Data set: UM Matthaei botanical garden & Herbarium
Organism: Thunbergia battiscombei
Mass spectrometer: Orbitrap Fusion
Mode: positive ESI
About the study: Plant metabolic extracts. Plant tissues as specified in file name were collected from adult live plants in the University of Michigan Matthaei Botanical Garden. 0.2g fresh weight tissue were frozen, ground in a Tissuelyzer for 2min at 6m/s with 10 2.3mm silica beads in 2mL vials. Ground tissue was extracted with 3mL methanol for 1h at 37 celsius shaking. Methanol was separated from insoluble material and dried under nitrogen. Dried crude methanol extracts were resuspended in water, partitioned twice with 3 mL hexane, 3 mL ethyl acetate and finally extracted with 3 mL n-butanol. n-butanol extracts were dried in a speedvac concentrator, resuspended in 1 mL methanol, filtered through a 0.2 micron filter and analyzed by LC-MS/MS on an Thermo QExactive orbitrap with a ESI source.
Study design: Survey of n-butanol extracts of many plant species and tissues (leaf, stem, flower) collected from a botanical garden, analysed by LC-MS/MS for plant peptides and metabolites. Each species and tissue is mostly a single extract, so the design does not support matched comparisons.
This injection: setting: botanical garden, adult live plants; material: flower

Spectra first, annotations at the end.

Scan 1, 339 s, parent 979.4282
70.952   51 [KO2+], 94.114   49, 104.956   54, 160.095   55, 215.085   55 [C17H11+], 328.826   59, 369.168   118 [C17H30KO6+], 501.209   999 [C22H38KO10+], 745.848   129
Scan 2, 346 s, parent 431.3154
85.065   55 [C5H9O+], 133.101   30, 147.116   46 [C11H15+], 159.116   37, 173.132   43 [C13H17+], 253.194   166 [C19H25+], 271.205   795 [C19H27O+], 289.216   999 [C19H29O2+], 431.315   74 [C27H43O4+ precursor]
Scan 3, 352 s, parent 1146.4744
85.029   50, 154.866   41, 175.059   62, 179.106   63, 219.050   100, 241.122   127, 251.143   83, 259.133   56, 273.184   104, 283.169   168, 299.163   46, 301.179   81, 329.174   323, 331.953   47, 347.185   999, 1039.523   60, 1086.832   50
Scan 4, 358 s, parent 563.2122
87.008   53 [C3H3O3+], 97.029   298 [C5H5O2+], 105.019   60 [C3H5O4+], 201.039   96 [C8H9O6+], 241.123   20, 259.097   32, 281.154   42 [C19H21O2+], 297.148   178 [C19H21O3+], 299.130   21, 299.163   167 [C19H23O3+], 309.148   28, 313.144   31, 315.158   308 [C19H23O4+], 327.159   330 [C20H23O4+], 345.169   999 [C20H25O5+]
Scan 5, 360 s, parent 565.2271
87.008   101 [C3H3O3+], 97.029   550 [C5H5O2+], 105.019   113 [C3H5O4+], 105.070   58 [C8H9+], 107.086   195 [C8H11+], 179.106   427 [C11H15O2+], 181.101   66 [C14H13+], 201.039   260 [C8H9O6+], 209.096   210 [C15H13O+], 226.099   46, 227.107   40 [C15H15O2+], 231.138   208 [C15H19O2+], 240.114   50, 241.122   787 [C16H17O2+], 243.138   53 [C16H19O2+], 251.143   306 [C18H19O+], 259.133   276 [C16H19O3+], 259.169   48 [C17H23O2+], 269.117   55 [C17H17O3+], 269.153   39, 273.184   345 [C18H25O2+], 283.169   498 [C19H23O2+], 287.128   130 [C17H19O4+], 299.164   105 [C19H23O3+], 301.179   436 [C19H25O3+], 311.164   99 [C20H23O3+], 329.174   732 [C20H25O4+], 347.185   999 [C20H27O5+]
Scan 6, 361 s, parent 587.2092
119.010   27, 180.039   31, 223.021   62 [C8H8NaO6+], 241.031   83 [C8H10NaO7+], 369.167   999 [C20H26NaO5+], 501.209   27, 525.209   44 [C27H34NaO9+ (loss of CH2O3)], 543.220   215 [C27H36NaO10+ (loss of CO2)], 587.209   725 [C28H36NaO12+ precursor]
Scan 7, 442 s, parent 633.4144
109.065   606 [C7H9O+], 109.102   43 [C8H13+], 119.086   58 [C9H11+], 123.117   36, 135.080   42 [C9H11O+], 163.111   55 [C11H15O+], 165.127   154 [C11H17O+], 169.101   56 [C13H13+], 177.128   38, 191.143   91 [C13H19O+], 192.151   102 [C13H20O+•], 193.159   113 [C13H21O+], 205.159   566 [C14H21O+], 218.166   117 [C15H22O+•], 227.143   77 [C16H19O+], 231.174   150 [C16H23O+], 270.197   61, 271.205   69 [C19H27O+], 283.205   159 [C20H27O+], 296.214   48, 327.232   137 [C22H31O2+], 391.263   196 [C27H35O2+], 419.294   999 [C29H39O2+], 461.303   229 [C31H41O3+], 536.351   130 [C34H48O5+•], 537.358   38, 616.412   374 [C40H56O5+•], 633.414   488 [C40H57O6+ precursor]
Scan 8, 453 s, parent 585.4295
81.070   39, 95.086   42 [C7H11+], 107.086   47 [C8H11+], 109.101   999 [C8H13+], 119.085   59 [C9H11+], 121.101   43 [C9H13+], 123.117   59 [C9H15+], 127.112   361 [C8H15O+], 133.101   63 [C10H13+], 135.080   40 [C9H11O+], 145.101   60 [C11H13+], 147.117   52 [C11H15+], 157.102   66 [C12H13+], 165.127   113 [C11H17O+], 169.101   40 [C13H13+], 171.116   45 [C13H15+], 173.117   35, 175.148   37, 183.117   41 [C14H15+], 191.143   144 [C13H19O+], 193.158   44 [C13H21O+], 197.132   64 [C15H17+], 205.158   607 [C14H21O+], 223.148   41 [C17H19+], 231.174   55 [C16H23O+], 271.205   52 [C19H27O+], 493.367   676 [C33H49O3+ (loss of C7H8)], 585.429   890 [C40H57O3+ precursor]
Scan 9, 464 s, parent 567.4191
93.070   21, 95.086   35, 121.101   42 [C9H13+], 123.117   30, 135.080   50 [C9H11O+], 145.101   27, 147.117   30, 149.096   48 [C10H13O+], 157.101   41 [C12H13+], 163.148   30, 165.127   83 [C11H17O+], 183.117   35, 191.143   53 [C13H19O+], 205.159   999 [C14H21O+], 211.148   27, 231.174   156 [C16H23O+], 271.205   85 [C19H27O+], 283.206   59 [C20H27O+], 295.205   20, 297.221   29, 349.252   48 [C25H33O+], 375.269   58 [C27H35O+], 395.294   41 [C27H39O2+], 403.300   31, 475.356   33, 487.357   29, 567.419   219 [C40H55O2+ precursor]

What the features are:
1 (979.4282): Composition C47H72KO19+; not identified further. Another ion of the same compound would help confirm this. Confidence 0.92.
2 (431.3154): Composition C27H43O4+; not identified further. Confidence 1.00.
3 (1146.4744): Unknown.
4 (563.2122): Composition C28H35O12+; not identified further. Confidence 0.97.
5 (565.2271): C28H37O12+; most likely C28H36O12 as [M+H]+. No structure assigned.
6 (587.2092): C28H36NaO12+; most likely C28H36O12 as [M+Na]+. No structure assigned. Confidence 0.97.
7 (633.4144): Ion formula probably C40H57O6+. Confidence 0.53.
Candidates for C40H56O6 [M+H]+, with the chance of each: Persianone, CC1=C(CCc2ccoc2)C2(C)CCCC(C)(C)C2C(=O)C1OC1C(=O)C2C(C)(C)CCCC2(C)C(O)(CCc2ccoc2)C1C, p=36%; not listed, p=64%
8 (585.4295): C40H57O3+; most likely C40H56O3 as [M+H]+. No structure assigned. Likely class: Prenol lipids.
Candidates for C40H56O3 [M+H]+, with the chance of each: CC(=O)CCCC(C)(C)C(=O)C=CC(C)=CC=CC(C)=CC=CC=C(C)C=CC=C(C)C=CC12OC1(C)CCCC2(C)C, p=8%; CC(C#CC1=C(C)CC(O)CC1(C)C)=CCCC(C)=CC=CC=C(C)C=CC=C(C)C=CC12OC1(C)CC(O)CC2(C)C, p=7%; capsanthin, CC(C=CC=C(C)C=CC(=O)C1(C)CC(O)CC1(C)C)=CC=CC=C(C)C=CC=C(C)C=CC1=C(C)CC(O)CC1(C)C, p=5%; not listed, p=80%
9 (567.4191): C40H55O2+; most likely C40H54O2 as [M+H]+. No structure assigned. Likely class: Prenol lipids.
Candidates for C40H54O2 [M+H]+, with the chance of each: CC(C=CC=CC(C)=CC=CC(C)=C1C=C2C(C)(C)CCCC2(C)O1)=CC=CC(C)=C1C=C2C(C)(C)CCCC2(C)O1, p=8%; CC(C=CC=C(C)C=CC1=C(C)C(=O)CCC1(C)C)=CC=CC=C(C)C=CC=C(C)C=CC12OC1(C)CCCC2(C)C, p=7%; CC(C=CC=CC(C)=CC=CC(C)=CC=C1C(C)=C(O)CCC1(C)C)=CC=CC(C)=CC=C1C(C)=C(O)CCC1(C)C, p=4%; 3'-Hydroxyechinenone, CC(C=CC=C(C)C=CC1=C(C)CC(O)CC1(C)C)=CC=CC=C(C)C=CC=C(C)C=CC1=C(C)C(=O)CCC1(C)C, p=3%; not listed, p=78%
